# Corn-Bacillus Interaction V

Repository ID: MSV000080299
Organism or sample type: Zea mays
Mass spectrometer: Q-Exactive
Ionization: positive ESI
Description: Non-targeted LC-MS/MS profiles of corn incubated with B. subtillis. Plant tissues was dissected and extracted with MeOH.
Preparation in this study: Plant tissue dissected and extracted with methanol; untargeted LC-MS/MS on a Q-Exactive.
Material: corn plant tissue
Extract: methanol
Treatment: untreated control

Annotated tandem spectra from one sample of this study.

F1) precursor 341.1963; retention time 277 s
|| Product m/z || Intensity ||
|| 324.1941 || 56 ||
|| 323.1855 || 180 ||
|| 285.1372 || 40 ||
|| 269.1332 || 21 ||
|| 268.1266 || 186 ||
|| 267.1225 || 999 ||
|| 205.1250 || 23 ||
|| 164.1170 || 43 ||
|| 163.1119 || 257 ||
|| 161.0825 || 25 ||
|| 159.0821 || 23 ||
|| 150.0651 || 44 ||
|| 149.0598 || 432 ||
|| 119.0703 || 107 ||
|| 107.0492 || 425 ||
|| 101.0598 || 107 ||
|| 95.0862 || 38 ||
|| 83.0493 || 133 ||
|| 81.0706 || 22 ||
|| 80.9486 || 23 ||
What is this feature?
Ion formula C18H29O6+; adduct and structure open. Likely class: Benzene and substituted derivatives. (p = 1.00).
Annotated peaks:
- 83.0493 C5H7O+
- 101.0598 C5H9O2+
- 107.0492 C7H7O+
- 119.0703 C5H11O3+
- 149.0598 C9H9O2+
- 163.1119 C11H15O+
- 267.1225 C14H19O5+
- 323.1855 C18H27O5+

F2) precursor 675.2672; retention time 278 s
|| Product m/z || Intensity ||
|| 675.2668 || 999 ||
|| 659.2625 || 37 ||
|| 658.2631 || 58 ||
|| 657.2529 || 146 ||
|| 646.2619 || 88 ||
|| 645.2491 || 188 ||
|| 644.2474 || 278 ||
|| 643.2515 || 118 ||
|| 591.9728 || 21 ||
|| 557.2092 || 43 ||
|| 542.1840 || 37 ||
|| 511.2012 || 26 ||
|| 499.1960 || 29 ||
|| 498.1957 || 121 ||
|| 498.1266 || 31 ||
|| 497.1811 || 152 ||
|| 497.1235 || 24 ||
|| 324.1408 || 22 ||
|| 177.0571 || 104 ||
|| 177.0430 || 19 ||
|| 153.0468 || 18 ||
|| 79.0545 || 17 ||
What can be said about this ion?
Level 4: C32H39FN4O11 | [M+H]+.
Annotated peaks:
- 153.0468 C7H6FN2O+
- 177.0571 C8H6FN4+
- 557.2092 C29H32FNO9+•
- 644.2474 C31H37FN4O10+•
- 646.2619 C31H39FN4O10+•
- 657.2529 C32H38FN4O10+
- 658.2631 C32H39FN4O10+•
- 675.2668 C32H40FN4O11+ precursor

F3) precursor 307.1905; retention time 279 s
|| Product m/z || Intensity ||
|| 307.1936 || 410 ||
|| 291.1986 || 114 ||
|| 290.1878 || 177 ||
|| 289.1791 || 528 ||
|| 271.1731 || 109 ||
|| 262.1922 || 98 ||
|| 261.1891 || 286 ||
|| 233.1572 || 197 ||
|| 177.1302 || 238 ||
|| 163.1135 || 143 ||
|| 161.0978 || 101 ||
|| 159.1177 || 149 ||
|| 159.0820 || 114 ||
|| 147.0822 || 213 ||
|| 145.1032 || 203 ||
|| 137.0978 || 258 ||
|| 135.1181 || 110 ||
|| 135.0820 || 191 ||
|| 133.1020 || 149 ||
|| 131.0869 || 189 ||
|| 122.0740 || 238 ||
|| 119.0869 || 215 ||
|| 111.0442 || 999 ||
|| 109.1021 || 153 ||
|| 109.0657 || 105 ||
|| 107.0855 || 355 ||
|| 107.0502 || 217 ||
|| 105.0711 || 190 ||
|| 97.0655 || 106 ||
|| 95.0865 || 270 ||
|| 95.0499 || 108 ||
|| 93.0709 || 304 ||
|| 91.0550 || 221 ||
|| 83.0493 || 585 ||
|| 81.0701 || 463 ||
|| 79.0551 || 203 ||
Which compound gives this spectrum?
Ion formula C18H27O4+; adduct and structure open. (p = 0.99).
Annotated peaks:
- 79.0551 C6H7+
- 81.0701 C6H9+
- 83.0493 C5H7O+
- 91.0550 C7H7+
- 93.0709 C7H9+
- 95.0499 C6H7O+
- 95.0865 C7H11+
- 97.0655 C6H9O+
- 107.0855 C8H11+
- 109.0657 C7H9O+
- 109.1021 C8H13+
- 111.0442 C6H7O2+
- 133.1020 C10H13+
- 159.1177 C12H15+
- 289.1791 C18H25O3+
- 290.1878 C18H26O3+•
- 307.1936 C18H27O4+ precursor
